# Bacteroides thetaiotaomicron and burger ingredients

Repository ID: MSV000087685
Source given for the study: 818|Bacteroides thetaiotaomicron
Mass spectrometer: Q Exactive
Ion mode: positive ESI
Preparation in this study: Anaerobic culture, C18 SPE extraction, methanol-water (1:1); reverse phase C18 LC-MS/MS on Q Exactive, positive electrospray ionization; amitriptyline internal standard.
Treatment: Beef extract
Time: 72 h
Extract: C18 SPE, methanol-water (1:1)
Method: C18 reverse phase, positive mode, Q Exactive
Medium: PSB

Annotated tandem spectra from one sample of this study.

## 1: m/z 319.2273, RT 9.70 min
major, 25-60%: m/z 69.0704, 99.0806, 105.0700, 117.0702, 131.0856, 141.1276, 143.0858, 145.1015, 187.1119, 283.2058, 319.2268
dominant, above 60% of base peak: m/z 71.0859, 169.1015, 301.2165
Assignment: The ion is C20H31O3+.
Annotated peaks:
  m/z 69.0704 C5H9+
  m/z 71.0859 C5H11+
  m/z 99.0806 C6H11O+
  m/z 105.0700 C8H9+
  m/z 117.0702 C9H9+
  m/z 131.0856 C10H11+
  m/z 141.1276 C9H17O+
  m/z 143.0858 C11H11+
  m/z 145.1015 C11H13+
  m/z 169.1015 C13H13+
  m/z 187.1119 C13H15O+
  m/z 283.2058 C20H27O+ loss of 2 H2O
  m/z 301.2165 C20H29O2+ loss of H2O
  m/z 319.2268 precursor

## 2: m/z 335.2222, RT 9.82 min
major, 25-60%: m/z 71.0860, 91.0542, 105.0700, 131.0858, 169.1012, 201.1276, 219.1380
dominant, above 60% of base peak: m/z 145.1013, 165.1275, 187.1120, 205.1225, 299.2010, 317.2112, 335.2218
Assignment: The ion is C20H31O4+.
Annotated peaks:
  m/z 71.0860 C5H11+
  m/z 91.0542 C7H7+
  m/z 105.0700 C8H9+
  m/z 131.0858 C10H11+
  m/z 145.1013 C11H13+
  m/z 165.1275 C11H17O+
  m/z 169.1012 C13H13+
  m/z 187.1120 C13H15O+
  m/z 201.1276 C14H17O+
  m/z 205.1225 C13H17O2+
  m/z 219.1380 C14H19O2+
  m/z 299.2010 C20H27O2+ loss of 2 H2O
  m/z 317.2112 C20H29O3+ loss of H2O
  m/z 335.2218 precursor

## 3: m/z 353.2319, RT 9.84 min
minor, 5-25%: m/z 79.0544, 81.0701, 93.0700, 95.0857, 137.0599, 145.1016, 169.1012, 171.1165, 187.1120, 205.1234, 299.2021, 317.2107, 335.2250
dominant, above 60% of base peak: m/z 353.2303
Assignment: Unassigned.

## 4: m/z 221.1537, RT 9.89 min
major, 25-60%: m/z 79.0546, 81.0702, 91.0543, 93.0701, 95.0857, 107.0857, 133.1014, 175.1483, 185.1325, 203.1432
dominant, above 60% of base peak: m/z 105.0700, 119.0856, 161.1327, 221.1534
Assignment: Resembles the [M+H-H2O]+ spectrum of Walleminone (C=C1CC(O)C(O)C(C)C(=O)CC2C1CC2(C)C, m/z 235.1693); the precursor differs by -CH2. 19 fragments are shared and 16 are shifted. Ion formula C14H21O2+. Treat the relationship as a lead only.
Annotated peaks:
  m/z 79.0546 C6H7+
  m/z 81.0702 C6H9+
  m/z 91.0543 C7H7+
  m/z 93.0701 C7H9+
  m/z 95.0857 C7H11+
  m/z 105.0700 C8H9+
  m/z 107.0857 C8H11+
  m/z 119.0856 C9H11+
  m/z 133.1014 C10H13+ loss of C4H8O2
  m/z 161.1327 C12H17+ loss of C2H4O2
  m/z 175.1483 C13H19+ loss of CH2O2
  m/z 185.1325 C14H17+ loss of 2 H2O
  m/z 203.1432 C14H19O+ loss of H2O
  m/z 221.1534 precursor

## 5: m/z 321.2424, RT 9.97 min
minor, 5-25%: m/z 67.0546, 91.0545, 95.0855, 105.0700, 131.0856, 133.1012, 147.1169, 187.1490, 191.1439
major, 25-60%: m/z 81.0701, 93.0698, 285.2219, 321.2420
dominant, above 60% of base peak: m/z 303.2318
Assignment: The ion is C20H33O3+.
Annotated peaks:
  m/z 67.0546 C5H7+
  m/z 81.0701 C6H9+
  m/z 91.0545 C7H7+
  m/z 93.0698 C7H9+
  m/z 95.0855 C7H11+
  m/z 105.0700 C8H9+
  m/z 131.0856 C10H11+
  m/z 133.1012 C10H13+
  m/z 147.1169 C11H15+
  m/z 187.1490 C14H19+
  m/z 191.1439 C13H19O+
  m/z 285.2219 C20H29O+ loss of 2 H2O
  m/z 303.2318 C20H31O2+ loss of H2O
  m/z 321.2420 precursor

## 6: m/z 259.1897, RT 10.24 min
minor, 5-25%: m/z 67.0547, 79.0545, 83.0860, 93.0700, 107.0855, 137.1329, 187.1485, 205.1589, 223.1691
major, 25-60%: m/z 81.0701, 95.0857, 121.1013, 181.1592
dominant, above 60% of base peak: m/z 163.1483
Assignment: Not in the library, but it fragments like Brassylic acid (O=C(O)CCCCCCCCCCCC(=O)O) offset by +14.0157 = +CH2. 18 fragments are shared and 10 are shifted. Formula C14H26O4, [M+H]+. The link is tentative.
Annotated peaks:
  m/z 67.0547 C5H7+
  m/z 79.0545 C6H7+
  m/z 81.0701 C6H9+
  m/z 83.0860 C6H11+
  m/z 93.0700 C7H9+
  m/z 95.0857 C7H11+
  m/z 107.0855 C8H11+
  m/z 121.1013 C9H13+
  m/z 137.1329 C10H17+
  m/z 163.1483 C12H19+ loss of C2H8O4
  m/z 181.1592 C12H21O+ loss of C2H6O3
  m/z 187.1485 C14H19+ loss of H8O4
  m/z 205.1589 C14H21O+ loss of 3 H2O
  m/z 223.1691 C14H23O2+ loss of 2 H2O

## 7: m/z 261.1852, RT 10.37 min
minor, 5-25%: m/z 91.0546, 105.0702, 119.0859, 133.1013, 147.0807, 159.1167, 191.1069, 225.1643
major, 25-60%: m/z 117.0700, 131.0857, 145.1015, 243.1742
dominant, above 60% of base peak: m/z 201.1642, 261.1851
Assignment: Formula only (level 4): ion C17H25O2+; adduct uncertain.
Annotated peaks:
  m/z 91.0546 C7H7+
  m/z 105.0702 C8H9+
  m/z 117.0700 C9H9+
  m/z 119.0859 C9H11+
  m/z 131.0857 C10H11+
  m/z 133.1013 C10H13+
  m/z 145.1015 C11H13+
  m/z 147.0807 C10H11O+
  m/z 159.1167 C12H15+
  m/z 191.1069 C12H15O2+ loss of C5H10
  m/z 201.1642 C15H21+ loss of C2H4O2
  m/z 225.1643 C17H21+ loss of 2 H2O
  m/z 243.1742 C17H23O+ loss of H2O
  m/z 261.1851 precursor

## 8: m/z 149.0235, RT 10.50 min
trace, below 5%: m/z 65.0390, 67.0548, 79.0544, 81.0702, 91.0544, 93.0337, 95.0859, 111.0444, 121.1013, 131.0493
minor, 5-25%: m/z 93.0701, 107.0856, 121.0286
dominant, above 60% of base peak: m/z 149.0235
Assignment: The ion is C8H5O3+.
Annotated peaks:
  m/z 65.0390 C5H5+ loss of C3O3
  m/z 93.0337 C6H5O+ loss of C2O2
  m/z 121.0286 C7H5O2+ loss of CO
  m/z 149.0235 precursor
